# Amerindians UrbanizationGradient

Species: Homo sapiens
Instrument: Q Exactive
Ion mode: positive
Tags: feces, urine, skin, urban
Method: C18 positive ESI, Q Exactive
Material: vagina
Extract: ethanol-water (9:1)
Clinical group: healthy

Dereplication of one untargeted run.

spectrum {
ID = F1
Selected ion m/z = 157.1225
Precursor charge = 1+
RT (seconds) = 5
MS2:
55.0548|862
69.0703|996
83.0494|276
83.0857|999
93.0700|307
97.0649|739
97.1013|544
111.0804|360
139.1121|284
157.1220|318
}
Main product ions: 83.0857 C6H11+, 69.0703 C5H9+, 55.0548 C4H7+. Ion C9H17O2+, likely [M+H]+ of C9H16O2; structure open. Likely class: Lactones. (p = 0.97).
Candidates for C9H16O2 [M+H]+, with the chance of each: Hept-trans-2-en-1-yl acetate, CCCCC=CCOC(C)=O, p=0.07 | hex-2-en-1-yl propanoate, CCCC=CCOC(=O)CC, p=0.06 | Delta-nonalactone, CCCCC1CCCC(=O)O1, p=0.04 | Allyl hexanoate, C=CCOC(=O)CCCCC, p=0.03 | none of these, p=0.80

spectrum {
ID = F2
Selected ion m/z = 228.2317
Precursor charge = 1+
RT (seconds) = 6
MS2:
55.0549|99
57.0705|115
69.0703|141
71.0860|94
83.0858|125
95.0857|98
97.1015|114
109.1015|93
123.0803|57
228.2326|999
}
Main product ions: 97.1015 C7H13+, 95.0857 C7H11+, 83.0858 C6H11+, 69.0703 C5H9+, 57.0705 C4H9+, 55.0549 C4H7+. Ion formula C14H30NO+; adduct and structure open. (p = 0.95)

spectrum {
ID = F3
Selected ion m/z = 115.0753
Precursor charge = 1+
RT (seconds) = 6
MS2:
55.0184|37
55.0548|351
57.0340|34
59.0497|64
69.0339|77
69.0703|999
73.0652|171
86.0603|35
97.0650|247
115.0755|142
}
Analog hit: Mevalolactone | CC1(O)CCOC(=O)C1 | [M+H]+ | delta -15.9949 | -O. 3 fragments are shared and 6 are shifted. Likely C6H10O2, observed as [M+H]+. Likely change: one oxygen fewer (a deoxy form). The formula is firmer than the structure.

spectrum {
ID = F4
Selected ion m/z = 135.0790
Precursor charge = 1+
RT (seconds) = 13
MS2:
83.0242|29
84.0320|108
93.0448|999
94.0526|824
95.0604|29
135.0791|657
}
No confident match or formula.

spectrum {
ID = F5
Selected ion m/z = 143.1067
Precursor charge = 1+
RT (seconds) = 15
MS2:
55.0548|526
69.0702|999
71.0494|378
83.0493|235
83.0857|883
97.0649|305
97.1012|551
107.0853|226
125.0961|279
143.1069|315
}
Fragments: 97.1012 C7H13+, 83.0857 C6H11+, 69.0702 C5H9+. Ion C8H15O2+, likely [M+H]+ of C8H14O2; structure open. (p = 0.81).
Candidates for C8H14O2 [M+H]+, with the chance of each: CCCC1CCCC(=O)O1, p=0.10 | none of these, p=0.90

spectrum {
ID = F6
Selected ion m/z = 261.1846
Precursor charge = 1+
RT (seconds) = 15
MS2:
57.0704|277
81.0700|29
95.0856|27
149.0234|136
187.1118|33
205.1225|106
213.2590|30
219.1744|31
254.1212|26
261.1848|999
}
Ion formula C17H25O2+; adduct and structure open. (p = 0.99).
Candidates for C17H24O2 [M+H]+, with the chance of each: 1-(3,5-ditert-butyl-4-hydroxyphenyl)prop-2-en-1-one, C=CC(=O)c1cc(C(C)(C)C)c(O)c(C(C)(C)C)c1, p=0.08 | 6,8-ditert-butyl-3,4-dihydrochromen-2-one, CC(C)(C)c1cc2c(c(C(C)(C)C)c1)OC(=O)CC2, p=0.03 | CC(=O)c1cc(C(C)(C)C)c(C=O)c(C(C)(C)C)c1 (in silico), p=0.03 | none of these, p=0.86

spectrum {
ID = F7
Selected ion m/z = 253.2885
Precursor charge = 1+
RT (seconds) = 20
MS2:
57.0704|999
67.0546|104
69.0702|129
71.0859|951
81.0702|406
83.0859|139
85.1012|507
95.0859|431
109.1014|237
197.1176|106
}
Main product ions: 85.1012 C6H13+, 83.0859 C6H11+, 71.0859 C5H11+, 57.0704 C4H9+. Ion formula C18H37+; adduct and structure open. (p = 1.00)

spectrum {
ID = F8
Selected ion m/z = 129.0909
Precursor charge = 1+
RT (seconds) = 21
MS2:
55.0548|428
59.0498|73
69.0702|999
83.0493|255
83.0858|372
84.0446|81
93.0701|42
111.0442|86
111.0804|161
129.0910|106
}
Main product ions: 83.0858 C6H11+, 83.0493 C5H7O+, 69.0702 C5H9+, 55.0548 C4H7+. Ion C7H13O2+, likely [M+H]+ of C7H12O2; structure open. (p = 0.88)

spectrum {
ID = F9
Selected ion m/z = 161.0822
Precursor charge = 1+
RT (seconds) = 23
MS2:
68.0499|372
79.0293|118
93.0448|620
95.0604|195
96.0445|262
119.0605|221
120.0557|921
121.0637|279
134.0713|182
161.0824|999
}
Assigned ions: 134.0713 C7H8N3+, 120.0557 C6H6N3+, 119.0605 C7H7N2+, 95.0604 C5H7N2+, 93.0448 C5H5N2+, 68.0499 C4H6N+. Ion formula C8H9N4+; adduct and structure open. (p = 1.00)

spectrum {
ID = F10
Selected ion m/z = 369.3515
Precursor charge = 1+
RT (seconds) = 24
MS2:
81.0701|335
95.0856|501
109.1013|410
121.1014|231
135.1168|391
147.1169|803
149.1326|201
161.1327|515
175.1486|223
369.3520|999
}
Peaks explained: 161.1327 C12H17+, 147.1169 C11H15+, 135.1168 C10H15+, 109.1013 C8H13+, 95.0856 C7H11+, 81.0701 C6H9+. Ion formula C27H45+; adduct and structure open. (p = 1.00)

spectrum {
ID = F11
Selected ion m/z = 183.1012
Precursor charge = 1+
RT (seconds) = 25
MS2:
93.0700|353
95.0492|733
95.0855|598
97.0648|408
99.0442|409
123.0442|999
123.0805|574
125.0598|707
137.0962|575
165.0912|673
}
Peaks explained: 165.0912 C10H13O2+, 137.0962 C9H13O+, 125.0598 C7H9O2+, 123.0442 C7H7O2+, 95.0855 C7H11+, 95.0492 C6H7O+. Ion formula C10H15O3+; adduct and structure open. (p = 1.00)

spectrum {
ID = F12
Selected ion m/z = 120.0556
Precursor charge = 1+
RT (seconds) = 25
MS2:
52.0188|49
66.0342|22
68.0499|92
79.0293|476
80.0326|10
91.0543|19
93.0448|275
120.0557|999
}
Assigned ions: 93.0448 C5H5N2+, 79.0293 C4H3N2+. Ion formula C6H6N3+; adduct and structure open. (p = 1.00)

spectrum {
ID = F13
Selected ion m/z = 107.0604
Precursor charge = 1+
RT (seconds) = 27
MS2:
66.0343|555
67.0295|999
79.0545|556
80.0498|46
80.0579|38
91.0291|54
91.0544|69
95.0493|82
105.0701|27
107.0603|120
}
Main product ions: 67.0295 C3H3N2+, 66.0343 C4H4N+. Ion formula C6H7N2+; adduct and structure open. (p = 1.00)

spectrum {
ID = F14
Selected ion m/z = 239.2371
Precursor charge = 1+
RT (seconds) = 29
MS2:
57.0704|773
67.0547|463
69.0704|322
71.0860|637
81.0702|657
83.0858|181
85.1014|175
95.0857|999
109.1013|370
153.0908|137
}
Main product ions: 95.0857 C7H11+, 81.0702 C6H9+, 57.0704 C4H9+. Ion formula C16H31O+; adduct and structure open. (p = 1.00)

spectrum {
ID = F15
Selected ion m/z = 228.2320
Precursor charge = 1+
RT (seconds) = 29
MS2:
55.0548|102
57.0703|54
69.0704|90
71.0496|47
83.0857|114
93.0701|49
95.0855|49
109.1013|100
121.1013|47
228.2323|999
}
Main product ions: 83.0857 C6H11+, 55.0548 C4H7+. Ion formula C14H30NO+; adduct and structure open. (p = 0.95)

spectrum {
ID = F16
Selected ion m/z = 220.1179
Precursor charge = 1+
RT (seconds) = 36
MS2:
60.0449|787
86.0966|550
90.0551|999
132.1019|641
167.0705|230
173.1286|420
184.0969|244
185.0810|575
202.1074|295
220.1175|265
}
Ion formula C9H18NO5+; adduct and structure open. (p = 0.99)

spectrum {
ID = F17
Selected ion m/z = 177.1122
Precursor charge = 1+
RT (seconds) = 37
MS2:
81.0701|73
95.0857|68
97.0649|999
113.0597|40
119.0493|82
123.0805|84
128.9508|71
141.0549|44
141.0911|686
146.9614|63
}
Peaks explained: 141.0911 C8H13O2+, 97.0649 C6H9O+, 95.0857 C7H11+, 81.0701 C6H9+. Ion C8H17O4+, likely [M+H]+ of C8H16O4; structure open. (p = 0.96).
Candidates for C8H16O4 [M+H]+, with the chance of each: CC(O)C1(O)CCC(O)OC1C (in silico), p=0.18 | 2,3-Dihydropyrenophorolic acid, CC(O)CCC(O)CCC(=O)O, p=0.04 | none of these, p=0.78

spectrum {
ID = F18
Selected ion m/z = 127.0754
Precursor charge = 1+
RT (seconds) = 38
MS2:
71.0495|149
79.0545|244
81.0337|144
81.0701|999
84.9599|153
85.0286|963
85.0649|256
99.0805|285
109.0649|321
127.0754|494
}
Main product ions: 109.0649 C7H9O+, 99.0805 C6H11O+, 85.0649 C5H9O+, 85.0286 C4H5O2+, 81.0701 C6H9+, 79.0545 C6H7+. Ion formula C7H11O2+; adduct and structure open. (p = 1.00)

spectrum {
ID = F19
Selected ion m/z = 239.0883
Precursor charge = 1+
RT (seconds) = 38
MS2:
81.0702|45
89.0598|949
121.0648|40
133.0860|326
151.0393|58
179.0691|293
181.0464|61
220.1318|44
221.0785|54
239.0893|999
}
Assigned ions: 181.0464 C7H10NaO4+, 151.0393 C8H7O3+, 89.0598 C4H9O2+. Ion C10H16NaO5+, likely [M+Na]+ of C10H16O5; structure open. (p = 0.92)

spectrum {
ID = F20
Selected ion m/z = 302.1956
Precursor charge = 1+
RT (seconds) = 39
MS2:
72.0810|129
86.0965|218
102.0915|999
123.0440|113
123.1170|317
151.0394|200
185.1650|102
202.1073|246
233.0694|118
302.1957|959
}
Assigned ions: 202.1073 C9H16NO4+, 123.1170 C9H15+, 102.0915 C5H12NO+, 86.0965 C5H12N+. Ion C15H28NO5+, likely [M+H]+ of C15H27NO5; structure open. (p = 0.82).
Candidates for C15H27NO5 [M+H]+, with the chance of each: CC1(C)CC(O)CC(C)(C)N1CCOC(=O)CCC(=O)O, p=0.23 | CC1(C)CC(OC(=O)CCC(=O)O)CC(C)(C)N1CCO, p=0.17 | none of these, p=0.60

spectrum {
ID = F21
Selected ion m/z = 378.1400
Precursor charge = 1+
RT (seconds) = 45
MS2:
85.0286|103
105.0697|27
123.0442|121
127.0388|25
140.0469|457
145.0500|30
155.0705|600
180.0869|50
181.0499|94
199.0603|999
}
Main product ions: 199.0603 C9H11O5+, 155.0705 C8H11O3+, 123.0442 C7H7O2+, 85.0286 C4H5O2+. Glucosyringic acid, COc1cc(C(=O)O)cc(OC)c1OC1OC(CO)C(O)C(O)C1O or a close isomer (C15H20O10, [M+NH4]+). (p = 0.94).
Candidates for C15H20O10 [M+NH4]+, with the chance of each: Glucosyringic acid, COc1cc(C(=O)O)cc(OC)c1OC1OC(CO)C(O)C(O)C1O, p=0.40 | Benzoic acid + 1O, 2MeO, O-Hex, COc1cc(C(=O)OC2OC(CO)C(O)C(O)C2O)cc(OC)c1O, p=0.12 | none of these, p=0.48

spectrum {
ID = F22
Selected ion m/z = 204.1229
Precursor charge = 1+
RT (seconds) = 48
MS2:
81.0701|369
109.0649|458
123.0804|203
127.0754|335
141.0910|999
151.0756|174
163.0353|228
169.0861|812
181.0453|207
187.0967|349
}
Main product ions: 169.0861 C9H13O3+, 141.0910 C8H13O2+, 109.0649 C7H9O+, 81.0701 C6H9+. Ion C9H18NO4+, likely [M+NH4]+ of C9H14O4; structure open. (p = 0.91)

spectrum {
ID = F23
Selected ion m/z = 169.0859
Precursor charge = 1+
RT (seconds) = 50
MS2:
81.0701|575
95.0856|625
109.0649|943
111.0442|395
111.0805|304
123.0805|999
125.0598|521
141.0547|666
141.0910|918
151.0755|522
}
Fragments: 141.0910 C8H13O2+, 141.0547 C7H9O3+, 109.0649 C7H9O+. Ion formula C9H13O3+; adduct and structure open. (p = 1.00)

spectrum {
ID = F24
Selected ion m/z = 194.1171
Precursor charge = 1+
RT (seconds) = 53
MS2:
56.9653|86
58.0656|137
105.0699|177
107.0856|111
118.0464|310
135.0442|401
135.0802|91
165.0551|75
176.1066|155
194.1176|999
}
Fragments: 135.0442 C8H7O2+, 105.0699 C8H9+. Ion formula C11H16NO2+; adduct and structure open. (p = 0.98)

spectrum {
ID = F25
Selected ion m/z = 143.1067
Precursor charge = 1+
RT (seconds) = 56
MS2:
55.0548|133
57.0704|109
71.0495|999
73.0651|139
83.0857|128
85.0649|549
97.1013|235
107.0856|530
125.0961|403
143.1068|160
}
Assigned ions: 107.0856 C8H11+, 97.1013 C7H13+, 85.0649 C5H9O+, 73.0651 C4H9O+, 71.0495 C4H7O+, 55.0548 C4H7+. Ion formula C8H15O2+; adduct and structure open. (p = 1.00)

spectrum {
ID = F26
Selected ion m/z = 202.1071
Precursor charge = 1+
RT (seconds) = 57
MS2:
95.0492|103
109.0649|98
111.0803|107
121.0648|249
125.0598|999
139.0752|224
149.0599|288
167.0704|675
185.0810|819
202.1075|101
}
Main product ions: 185.0810 C9H13O4+, 125.0598 C7H9O2+. Ion formula C9H16NO4+; adduct and structure open. (p = 1.00)

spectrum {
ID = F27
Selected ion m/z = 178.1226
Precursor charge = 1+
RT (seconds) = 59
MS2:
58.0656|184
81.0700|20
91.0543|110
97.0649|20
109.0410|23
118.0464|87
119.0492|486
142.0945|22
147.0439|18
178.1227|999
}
Main product ions: 119.0492 C8H7O+, 97.0649 C6H9O+, 91.0543 C7H7+, 58.0656 C3H8N+. Ion formula C11H16NO+; adduct and structure open. (p = 1.00).
Candidates for C11H16NO [M]+, with the chance of each: (3-formylphenyl)methyl-trimethylazanium, C[N+](C)(C)Cc1cccc(C=O)c1, p=0.30 | (2-formylphenyl)methyl-trimethylazanium, C[N+](C)(C)Cc1ccccc1C=O, p=0.27 | trimethyl(phenacyl)azanium, C[N+](C)(C)CC(=O)c1ccccc1, p=0.16 | (4-formylphenyl)methyl-trimethylazanium, C[N+](C)(C)Cc1ccc(C=O)cc1, p=0.04 | none of these, p=0.23

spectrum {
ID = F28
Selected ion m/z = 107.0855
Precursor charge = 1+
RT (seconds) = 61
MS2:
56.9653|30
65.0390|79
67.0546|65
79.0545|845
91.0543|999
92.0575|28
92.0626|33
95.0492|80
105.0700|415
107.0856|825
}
Fragments: 91.0543 C7H7+, 79.0545 C6H7+, 67.0546 C5H7+, 65.0390 C5H5+. Ion formula C8H11+; adduct and structure open. (p = 1.00)

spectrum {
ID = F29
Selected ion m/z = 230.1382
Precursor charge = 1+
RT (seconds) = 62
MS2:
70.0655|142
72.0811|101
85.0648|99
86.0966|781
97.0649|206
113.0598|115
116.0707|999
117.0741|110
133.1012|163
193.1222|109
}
Peaks explained: 113.0598 C6H9O2+, 97.0649 C6H9O+, 85.0648 C5H9O+. Ion formula C11H20NO4+; adduct and structure open. (p = 1.00)

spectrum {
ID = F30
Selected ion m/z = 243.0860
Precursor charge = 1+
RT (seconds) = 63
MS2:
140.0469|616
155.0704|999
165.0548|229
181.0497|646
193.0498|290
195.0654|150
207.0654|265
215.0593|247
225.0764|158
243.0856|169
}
Assigned ions: 181.0497 C9H9O4+, 155.0704 C8H11O3+. Ion C11H15O6+, likely [M+H]+ of C11H14O6; structure open. Likely class: Organooxygen compounds. (p = 0.98).
Candidates for C11H14O6 [M+H]+, with the chance of each: 2,3-dihydroxy-1-(4-hydroxy-3,5-dimethoxyphenyl)propan-1-one, COc1cc(C(=O)C(O)CO)cc(OC)c1O, p=0.48 | methyl 2-hydroxy-2-(4-hydroxy-3,5-dimethoxyphenyl)acetate, COC(=O)C(O)c1cc(OC)c(O)c(OC)c1, p=0.04 | none of these, p=0.48

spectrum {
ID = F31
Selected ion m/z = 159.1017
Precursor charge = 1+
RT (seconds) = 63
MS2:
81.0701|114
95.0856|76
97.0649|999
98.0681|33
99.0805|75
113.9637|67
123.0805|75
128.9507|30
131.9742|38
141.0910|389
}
Fragment formulas: 141.0910 C8H13O2+, 97.0649 C6H9O+. Ion C8H15O3+, likely [M+H]+ of C8H14O3; structure open. (p = 0.95)

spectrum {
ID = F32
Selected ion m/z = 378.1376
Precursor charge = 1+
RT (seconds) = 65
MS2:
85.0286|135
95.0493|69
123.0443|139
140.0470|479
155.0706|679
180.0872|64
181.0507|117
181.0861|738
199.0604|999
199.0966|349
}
Main product ions: 199.0966 C10H15O4+, 199.0604 C9H11O5+, 181.0861 C10H13O3+, 155.0706 C8H11O3+, 123.0443 C7H7O2+, 85.0286 C4H5O2+. Glucosyringic acid, COc1cc(C(=O)O)cc(OC)c1OC1OC(CO)C(O)C(O)C1O or a close isomer (C15H20O10, [M+NH4]+). (p = 0.94).
Candidates for C15H20O10 [M+NH4]+, with the chance of each: Glucosyringic acid, COc1cc(C(=O)O)cc(OC)c1OC1OC(CO)C(O)C(O)C1O, p=0.35 | Benzoic acid + 1O, 2MeO, O-Hex, COc1cc(C(=O)OC2OC(CO)C(O)C(O)C2O)cc(OC)c1O, p=0.18 | none of these, p=0.47

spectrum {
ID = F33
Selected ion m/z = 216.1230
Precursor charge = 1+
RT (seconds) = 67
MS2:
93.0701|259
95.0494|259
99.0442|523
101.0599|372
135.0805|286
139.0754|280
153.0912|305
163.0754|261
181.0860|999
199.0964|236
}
Fragments: 181.0860 C10H13O3+, 99.0442 C5H7O2+. Ion formula C10H18NO4+; adduct and structure open. (p = 1.00)

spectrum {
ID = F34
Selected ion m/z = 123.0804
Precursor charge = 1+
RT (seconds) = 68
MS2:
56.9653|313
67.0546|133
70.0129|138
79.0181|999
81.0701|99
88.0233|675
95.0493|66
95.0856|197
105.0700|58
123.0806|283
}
Peaks explained: 105.0700 C8H9+, 95.0856 C7H11+, 95.0493 C6H7O+, 81.0701 C6H9+, 79.0181 C5H3O+, 67.0546 C5H7+. Ion C8H11O+, likely [M+H]+ of C8H10O; structure open. (p = 0.98)

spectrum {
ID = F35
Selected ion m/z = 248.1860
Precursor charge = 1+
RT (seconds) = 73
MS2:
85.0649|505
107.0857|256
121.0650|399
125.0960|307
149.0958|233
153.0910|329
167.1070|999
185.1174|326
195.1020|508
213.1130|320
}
Ion C12H26NO4+, likely [M+NH4]+ of C12H22O4; structure open. (p = 0.93)

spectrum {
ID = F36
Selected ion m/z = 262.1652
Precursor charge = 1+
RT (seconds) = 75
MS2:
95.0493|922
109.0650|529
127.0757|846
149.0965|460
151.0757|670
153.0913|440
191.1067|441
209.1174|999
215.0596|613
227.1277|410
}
Fragments: 209.1174 C12H17O3+, 151.0757 C9H11O2+, 149.0965 C10H13O+, 127.0757 C7H11O2+, 109.0650 C7H9O+, 95.0493 C6H7O+. Ion formula C12H24NO5+; adduct and structure open. (p = 0.99)

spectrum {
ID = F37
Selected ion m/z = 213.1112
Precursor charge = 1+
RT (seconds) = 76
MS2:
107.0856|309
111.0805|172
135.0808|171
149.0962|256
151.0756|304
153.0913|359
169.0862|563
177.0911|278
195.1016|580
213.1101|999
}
Unknown.

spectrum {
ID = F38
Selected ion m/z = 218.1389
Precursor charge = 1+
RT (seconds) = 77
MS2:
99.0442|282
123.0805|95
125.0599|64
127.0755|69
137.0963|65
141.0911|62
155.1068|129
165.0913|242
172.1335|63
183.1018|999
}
Assigned ions: 183.1018 C10H15O3+, 165.0913 C10H13O2+, 99.0442 C5H7O2+. Ion formula C10H20NO4+; adduct and structure open. (p = 1.00)
